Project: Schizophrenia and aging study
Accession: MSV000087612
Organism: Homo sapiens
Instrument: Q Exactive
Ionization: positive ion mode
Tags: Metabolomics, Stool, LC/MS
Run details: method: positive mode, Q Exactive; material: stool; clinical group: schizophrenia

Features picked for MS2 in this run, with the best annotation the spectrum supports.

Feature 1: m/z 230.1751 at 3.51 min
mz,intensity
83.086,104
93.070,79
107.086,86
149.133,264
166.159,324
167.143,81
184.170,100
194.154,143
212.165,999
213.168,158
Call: Ion C12H24NO3+, likely [M+H]+ of C12H23NO3; structure open.
Peak assignments: 83.086 C6H11+; 93.070 C7H9+; 107.086 C8H11+; 149.133 C11H17+ (loss of CH7NO3); 166.159 C11H20N+ (loss of CH2O2 + H2O); 167.143 C11H19O+ (loss of CH5NO2); 184.170 C11H22NO+ (loss of CH2O2); 194.154 C12H20NO+ (loss of 2 H2O); 212.165 C12H22NO2+ (loss of H2O)
Structure candidates for C12H23NO3 [M+H]+, most likely first: 12-amino-12-oxododecanoic acid, NC(=O)CCCCCCCCCCC(=O)O (in silico) (0.21); not listed (0.79)

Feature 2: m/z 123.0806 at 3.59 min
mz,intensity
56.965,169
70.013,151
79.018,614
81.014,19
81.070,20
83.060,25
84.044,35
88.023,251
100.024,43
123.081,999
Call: Ion C8H11O+, likely [M+H]+ of C8H10O; structure open.
Peak assignments: 79.018 C5H3O+ (loss of C3H8); 123.081 C8H11O+ (precursor)

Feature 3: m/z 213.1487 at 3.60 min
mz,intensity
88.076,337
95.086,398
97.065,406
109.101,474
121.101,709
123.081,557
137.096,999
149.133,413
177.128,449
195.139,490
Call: Ion C12H21O3+, likely [M+H]+ of C12H20O3; structure open.
Peak assignments: 95.086 C7H11+; 97.065 C6H9O+; 109.101 C8H13+; 121.101 C9H13+ (loss of C3H8O3); 123.081 C8H11O+ (loss of C4H10O2); 137.096 C9H13O+ (loss of C3H8O2); 149.133 C11H17+ (loss of CH2O2 + H2O); 177.128 C12H17O+ (loss of 2 H2O); 195.139 C12H19O2+ (loss of H2O)

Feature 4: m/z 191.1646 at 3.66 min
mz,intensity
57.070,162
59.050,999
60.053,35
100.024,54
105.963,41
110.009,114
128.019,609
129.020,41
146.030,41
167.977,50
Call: Ion C10H23O3+, likely [M+H]+ of C10H22O3; structure open.
Peak assignments: 57.070 C4H9+; 59.050 C3H7O+
Structure candidates for C10H22O3 [M+H]+, most likely first: 1-(1-butoxypropan-2-yloxy)propan-2-ol, CCCCOCC(C)OCC(C)O (0.27); 2-(2-butoxypropoxy)propan-1-ol, CCCCOC(C)COC(C)CO (0.05); 3-(3-butoxypropoxy)propan-1-ol, CCCCOCCCOCCCO (in silico) (0.03); 1-(2-butoxypropoxy)propan-2-ol, CCCCOC(C)COCC(C)O (0.03); not listed (0.62)

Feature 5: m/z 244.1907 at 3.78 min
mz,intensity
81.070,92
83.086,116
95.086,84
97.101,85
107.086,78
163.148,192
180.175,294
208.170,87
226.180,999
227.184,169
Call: Ion C13H26NO3+, likely [M+H]+ of C13H25NO3; structure open.
Peak assignments: 81.070 C6H9+; 83.086 C6H11+; 95.086 C7H11+; 97.101 C7H13+; 107.086 C8H11+; 163.148 C12H19+ (loss of CH7NO3); 180.175 C12H22N+ (loss of CH2O2 + H2O); 208.170 C13H22NO+ (loss of 2 H2O); 226.180 C13H24NO2+ (loss of H2O)
Structure candidates for C13H25NO3 [M+H]+, most likely first: 13-amino-13-oxotridecanoic acid, NC(=O)CCCCCCCCCCCC(=O)O (in silico) (0.21); not listed (0.79)

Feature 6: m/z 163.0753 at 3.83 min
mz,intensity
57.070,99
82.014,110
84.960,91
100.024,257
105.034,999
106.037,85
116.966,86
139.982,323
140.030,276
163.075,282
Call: Composition C10H11O2+; not identified further. Possibly formed in the source.
Peak assignments: 105.034 C7H5O+ (loss of C3H6O); 163.075 C10H11O2+ (precursor)

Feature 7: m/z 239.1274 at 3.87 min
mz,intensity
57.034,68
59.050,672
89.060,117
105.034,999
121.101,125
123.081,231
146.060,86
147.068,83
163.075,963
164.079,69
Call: Ion C13H19O4+, likely [M+H]+ of C13H18O4; structure open.
Peak assignments: 57.034 C3H5O+; 59.050 C3H7O+; 89.060 C4H9O2+; 105.034 C7H5O+; 121.101 C9H13+; 123.081 C8H11O+; 163.075 C10H11O2+ (loss of C3H8O2)
Structure candidates for C13H18O4 [M+H]+, most likely first: 2-[2-(2-methoxyethoxy)ethoxy]-1-phenylethanone, COCCOCCOCC(=O)c1ccccc1 (0.14); 1-(2-hydroxypropoxy)propan-2-yl benzoate, CC(O)COCC(C)OC(=O)c1ccccc1 (0.09); not listed (0.77)

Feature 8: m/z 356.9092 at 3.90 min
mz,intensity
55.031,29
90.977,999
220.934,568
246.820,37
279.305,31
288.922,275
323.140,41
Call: No confident match or formula.

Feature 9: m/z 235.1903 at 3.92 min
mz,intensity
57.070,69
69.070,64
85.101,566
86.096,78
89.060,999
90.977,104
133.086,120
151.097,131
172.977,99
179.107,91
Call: Ion C12H27O4+, likely [M+H]+ of C12H26O4; structure open.
Peak assignments: 57.070 C4H9+; 69.070 C5H9+; 85.101 C6H13+; 89.060 C4H9O2+; 133.086 C6H13O3+; 151.097 C6H15O4+ (loss of C6H12)
Structure candidates for C12H26O4 [M+H]+, most likely first: 2-[2-(2-hexoxyethoxy)ethoxy]ethanol, CCCCCCOCCOCCOCCO (0.24); 2-[2-[2-(4-methylpentoxy)ethoxy]ethoxy]ethanol, CC(C)CCCOCCOCCOCCO (0.05); CCC(C)CCOCCOCCOCCO (in silico) (0.04); not listed (0.67)

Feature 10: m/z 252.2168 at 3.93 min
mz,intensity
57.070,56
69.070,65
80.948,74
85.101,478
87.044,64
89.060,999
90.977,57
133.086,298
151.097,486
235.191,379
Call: Ion C12H30NO4+, likely [M+NH4]+ of C12H26O4; structure open.
Peak assignments: 57.070 C4H9+; 69.070 C5H9+; 85.101 C6H13+; 87.044 C4H7O2+; 89.060 C4H9O2+; 133.086 C6H13O3+; 151.097 C6H15O4+; 235.191 C12H27O4+ (loss of NH3)
Structure candidates for C12H26O4 [M+NH4]+, most likely first: 2-[2-(2-hexoxyethoxy)ethoxy]ethanol, CCCCCCOCCOCCOCCO (0.30); 2-[2-[2-(4-methylpentoxy)ethoxy]ethoxy]ethanol, CC(C)CCCOCCOCCOCCO (0.04); not listed (0.66)

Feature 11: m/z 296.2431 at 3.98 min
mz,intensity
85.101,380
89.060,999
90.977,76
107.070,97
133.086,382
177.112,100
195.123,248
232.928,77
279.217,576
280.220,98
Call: Ion C14H34NO5+, likely [M+NH4]+ of C14H30O5; structure open. Likely class: Organooxygen compounds.
Peak assignments: 85.101 C6H13+; 89.060 C4H9O2+; 107.070 C4H11O3+; 133.086 C6H13O3+; 195.123 C8H19O5+; 279.217 C14H31O5+ (loss of NH3)
Structure candidates for C14H30O5 [M+NH4]+, most likely first: 2-[2-[2-[2-(4-methylpentoxy)ethoxy]ethoxy]ethoxy]ethanol, CC(C)CCCOCCOCCOCCOCCO (0.12); 2-[2-[2-[2-(3-methylpentoxy)ethoxy]ethoxy]ethoxy]ethanol, CCC(C)CCOCCOCCOCCOCCO (0.05); 2-[2-[2-(2-hexoxyethoxy)ethoxy]ethoxy]ethanol, CCCCCCOCCOCCOCCOCCO (in silico) (0.04); not listed (0.79)

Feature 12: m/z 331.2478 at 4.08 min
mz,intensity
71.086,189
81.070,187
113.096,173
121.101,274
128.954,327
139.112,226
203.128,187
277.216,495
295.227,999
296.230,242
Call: Ion C18H35O5+, likely [M+H]+ of C18H34O5; structure open.
Peak assignments: 71.086 C5H11+; 81.070 C6H9+; 113.096 C7H13O+; 121.101 C9H13+; 139.112 C9H15O+; 203.128 C10H19O4+; 277.216 C18H29O2+ (loss of 3 H2O); 295.227 C18H31O3+ (loss of 2 H2O)

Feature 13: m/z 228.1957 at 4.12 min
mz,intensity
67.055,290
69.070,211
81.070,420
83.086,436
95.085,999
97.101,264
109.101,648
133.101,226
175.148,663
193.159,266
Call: Composition C13H26NO2+; not identified further.
Peak assignments: 67.055 C5H7+; 69.070 C5H9+; 81.070 C6H9+; 83.086 C6H11+; 95.085 C7H11+; 97.101 C7H13+; 109.101 C8H13+; 133.101 C10H13+ (loss of C3H13NO2); 175.148 C13H19+ (loss of 2 H2O + NH3); 193.159 C13H21O+ (loss of H2O + NH3)

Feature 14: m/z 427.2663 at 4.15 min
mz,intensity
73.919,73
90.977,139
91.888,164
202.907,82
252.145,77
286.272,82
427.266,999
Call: Unknown.

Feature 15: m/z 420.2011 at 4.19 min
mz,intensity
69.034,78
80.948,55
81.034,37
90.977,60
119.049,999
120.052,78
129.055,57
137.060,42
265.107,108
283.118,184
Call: Ion C22H30NO7+, likely [M+NH4]+ of C22H26O7; structure open.
Peak assignments: 69.034 C4H5O+; 119.049 C8H7O+; 129.055 C6H9O3+; 137.060 C8H9O2+; 265.107 C14H17O5+; 283.118 C14H19O6+

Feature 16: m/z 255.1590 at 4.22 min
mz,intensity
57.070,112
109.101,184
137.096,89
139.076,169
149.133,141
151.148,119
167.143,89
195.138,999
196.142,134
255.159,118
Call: Ion C14H23O4+, likely [M+H]+ of C14H22O4; structure open.
Peak assignments: 57.070 C4H9+; 109.101 C8H13+; 137.096 C9H13O+; 139.076 C8H11O2+; 149.133 C11H17+; 151.148 C11H19+; 167.143 C11H19O+ (loss of C3H4O3); 195.138 C12H19O2+ (loss of C2H4O2); 255.159 C14H23O4+ (precursor)

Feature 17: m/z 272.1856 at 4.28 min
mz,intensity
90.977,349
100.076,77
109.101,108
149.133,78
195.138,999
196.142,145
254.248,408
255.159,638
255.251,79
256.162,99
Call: Ion C14H26NO4+, likely [M+NH4]+ of C14H22O4; structure open.
Peak assignments: 109.101 C8H13+; 149.133 C11H17+; 195.138 C12H19O2+ (loss of C2H7NO2); 255.159 C14H23O4+ (loss of NH3)
Structure candidates for C14H22O4 [M+NH4]+, most likely first: CCC1(C(C)C)OC(=O)C(=C(C)OC(C)=O)C1C (0.16); CC(C)(C)CC(C)(C)C1=CC(=O)OC1CC(=O)O (0.06); CCC1(CC)OC(=O)C(=C(C)OC(C)=O)C1(C)C (0.05); not listed (0.73)

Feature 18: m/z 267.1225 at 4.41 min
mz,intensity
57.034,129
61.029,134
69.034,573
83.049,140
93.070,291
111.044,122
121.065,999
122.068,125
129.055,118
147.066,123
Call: Composition C14H19O5+; not identified further.
Peak assignments: 57.034 C3H5O+; 61.029 C2H5O2+; 69.034 C4H5O+; 83.049 C5H7O+; 93.070 C7H9+; 111.044 C6H7O2+; 121.065 C8H9O+; 129.055 C6H9O3+; 147.066 C6H11O4+
Structure candidates for C14H20O6 [M+H-H2O]+, most likely first: Cc1ccc(C2OC(CO)C(O)C(C(O)CO)O2)cc1 (0.06); Cc1ccc(C2OCC(O)C(C(O)C(O)CO)O2)cc1 (0.06); not listed (0.88)

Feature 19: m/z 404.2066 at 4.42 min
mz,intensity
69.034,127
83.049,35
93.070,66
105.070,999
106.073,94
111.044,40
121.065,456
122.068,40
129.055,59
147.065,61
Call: Ion C22H30NO6+, likely [M+NH4]+ of C22H26O6; structure open.
Peak assignments: 69.034 C4H5O+; 93.070 C7H9+; 105.070 C8H9+; 121.065 C8H9O+; 129.055 C6H9O3+; 147.065 C6H11O4+
Structure candidates for C22H26O6 [M+NH4]+, most likely first: Cc1ccc(C2OC3COC(c4ccc(C)cc4)OC3C(C(O)CO)O2)cc1 (0.47); Cc1ccc(C2OCC(C(O)C(O)C3COC(c4ccc(C)cc4)O3)O2)cc1 (0.09); Cc1ccccc1C1OC2COC(c3ccccc3C)OC2C(C(O)CO)O1 (0.04); Cc1ccc(C2OCC(C3OC(c4ccc(C)cc4)OC3C(O)CO)O2)cc1 (0.03); not listed (0.37)

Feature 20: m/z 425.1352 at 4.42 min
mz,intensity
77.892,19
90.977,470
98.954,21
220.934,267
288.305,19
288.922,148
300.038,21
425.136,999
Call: No confident match or formula.

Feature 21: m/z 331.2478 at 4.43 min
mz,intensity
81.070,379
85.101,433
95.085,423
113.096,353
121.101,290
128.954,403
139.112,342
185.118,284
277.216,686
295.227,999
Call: Level 3: related to FA 18:1;O2, with +O (+15.9949 Da). (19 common, 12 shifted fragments) Formula C18H34O5, [M+H]+. The scaffold is a hypothesis.
Peak assignments: 81.070 C6H9+; 85.101 C6H13+; 95.085 C7H11+; 113.096 C7H13O+; 121.101 C9H13+; 139.112 C9H15O+; 277.216 C18H29O2+ (loss of 3 H2O); 295.227 C18H31O3+ (loss of 2 H2O)

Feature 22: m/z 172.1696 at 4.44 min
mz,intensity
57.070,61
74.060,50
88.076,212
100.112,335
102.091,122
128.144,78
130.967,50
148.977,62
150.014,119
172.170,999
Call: Ion C10H22NO+, likely [M+H]+ of C10H21NO; structure open.
Peak assignments: 57.070 C4H9+; 74.060 C3H8NO+ (loss of C7H14); 88.076 C4H10NO+ (loss of C6H12); 100.112 C6H14N+ (loss of C4H8O); 102.091 C5H12NO+ (loss of C5H10); 128.144 C8H18N+ (loss of C2H4O); 172.170 C10H22NO+ (precursor)
Structure candidates for C10H21NO [M+H]+, most likely first: N,N-Dimethyloctanamide, CCCCCCCC(=O)N(C)C (0.08); N-pentylpentanamide, CCCCCNC(=O)CCCC (0.05); Decanamide, CCCCCCCCCC(N)=O (0.05); not listed (0.82)

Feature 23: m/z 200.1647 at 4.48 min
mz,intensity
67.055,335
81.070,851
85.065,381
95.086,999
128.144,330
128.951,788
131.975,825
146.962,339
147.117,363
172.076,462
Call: Composition C11H22NO2+; not identified further.
Peak assignments: 67.055 C5H7+; 81.070 C6H9+; 85.065 C5H9O+; 95.086 C7H11+; 147.117 C11H15+ (loss of 2 H2O + NH3)

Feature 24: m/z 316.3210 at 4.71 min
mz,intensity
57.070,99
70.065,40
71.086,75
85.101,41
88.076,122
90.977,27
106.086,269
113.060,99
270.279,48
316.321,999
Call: Composition C19H42NO2+; not identified further.
Peak assignments: 57.070 C4H9+; 71.086 C5H11+; 85.101 C6H13+; 270.279 C17H36NO+ (loss of C2H6O); 316.321 C19H42NO2+ (precursor)

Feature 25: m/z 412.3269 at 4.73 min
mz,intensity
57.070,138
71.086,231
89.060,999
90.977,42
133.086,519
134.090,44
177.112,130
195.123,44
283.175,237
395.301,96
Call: Ion C20H46NO7+, likely [M+NH4]+ of C20H42O7; structure open.
Peak assignments: 57.070 C4H9+; 71.086 C5H11+; 89.060 C4H9O2+; 133.086 C6H13O3+; 177.112 C8H17O4+; 195.123 C8H19O5+; 283.175 C12H27O7+; 395.301 C20H43O7+ (loss of NH3)
Structure candidates for C20H42O7 [M+NH4]+, most likely first: CCCCCCCCOCCOCCOCCOCCOCCOCCO (0.47); CCCCC(CC)COCCOCCOCCOCCOCCOCCO (0.04); not listed (0.49)

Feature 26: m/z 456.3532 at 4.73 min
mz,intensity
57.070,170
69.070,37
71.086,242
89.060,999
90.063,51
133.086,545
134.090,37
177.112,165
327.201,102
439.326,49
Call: Ion C22H50NO8+, likely [M+NH4]+ of C22H46O8; structure open.
Peak assignments: 57.070 C4H9+; 71.086 C5H11+; 89.060 C4H9O2+; 133.086 C6H13O3+; 177.112 C8H17O4+; 327.201 C14H31O8+; 439.326 C22H47O8+ (loss of NH3)
Structure candidates for C22H46O8 [M+NH4]+, most likely first: CCCCCCCCOCCOCCOCCOCCOCCOCCOCCO (0.47); CCCCC(CC)COCCOCCOCCOCCOCCOCCOCCO (0.09); not listed (0.44)

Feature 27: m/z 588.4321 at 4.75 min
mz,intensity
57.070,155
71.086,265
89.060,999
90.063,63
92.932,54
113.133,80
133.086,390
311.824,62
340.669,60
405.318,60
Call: Ion C28H62NO11+, likely [M+NH4]+ of C28H58O11; structure open. Likely class: Organooxygen compounds.
Peak assignments: 57.070 C4H9+; 71.086 C5H11+; 89.060 C4H9O2+; 113.133 C8H17+; 133.086 C6H13O3+
Structure candidates for C28H58O11 [M+NH4]+, most likely first: CCCCCCCCOCCOCCOCCOCCOCCOCCOCCOCCOCCOCCO (0.50); CCCCC(CC)COCCOCCOCCOCCOCCOCCOCCOCCOCCOCCO (0.06); not listed (0.44)

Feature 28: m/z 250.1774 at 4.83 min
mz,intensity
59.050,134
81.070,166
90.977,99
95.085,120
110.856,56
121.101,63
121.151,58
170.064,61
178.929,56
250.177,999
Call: Composition C13H25NNaO2+; not identified further. This ion alone may not settle the call.
Peak assignments: 59.050 C3H7O+; 81.070 C6H9+; 95.085 C7H11+; 121.101 C9H13+; 250.177 C13H25NNaO2+ (precursor)

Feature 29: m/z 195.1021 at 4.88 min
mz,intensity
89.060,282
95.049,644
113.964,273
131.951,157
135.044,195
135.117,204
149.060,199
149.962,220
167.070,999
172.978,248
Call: Ion C11H15O3+, likely [M+H]+ of C11H14O3; structure open.
Peak assignments: 95.049 C6H7O+; 135.044 C8H7O2+ (loss of C3H8O); 149.060 C9H9O2+ (loss of C2H6O); 167.070 C9H11O3+ (loss of C2H4)
Structure candidates for C11H14O3 [M+H]+, most likely first: Ethyl 4-ethoxybenzoate, CCOC(=O)c1ccc(OCC)cc1 (0.46); not listed (0.54)

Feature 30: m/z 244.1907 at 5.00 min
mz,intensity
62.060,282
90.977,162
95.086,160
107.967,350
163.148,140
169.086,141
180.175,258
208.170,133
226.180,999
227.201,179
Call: Ion C13H26NO3+, likely [M+H]+ of C13H25NO3; structure open.
Peak assignments: 62.060 C2H8NO+; 95.086 C7H11+; 163.148 C12H19+ (loss of CH7NO3); 180.175 C12H22N+ (loss of CH2O2 + H2O); 208.170 C13H22NO+ (loss of 2 H2O); 226.180 C13H24NO2+ (loss of H2O)
Structure candidates for C13H25NO3 [M+H]+, most likely first: 13-amino-13-oxotridecanoic acid, NC(=O)CCCCCCCCCCCC(=O)O (in silico) (0.13); N-Undecanoylglycine, CCCCCCCCCCC(=O)NCC(=O)O (0.05); not listed (0.82)
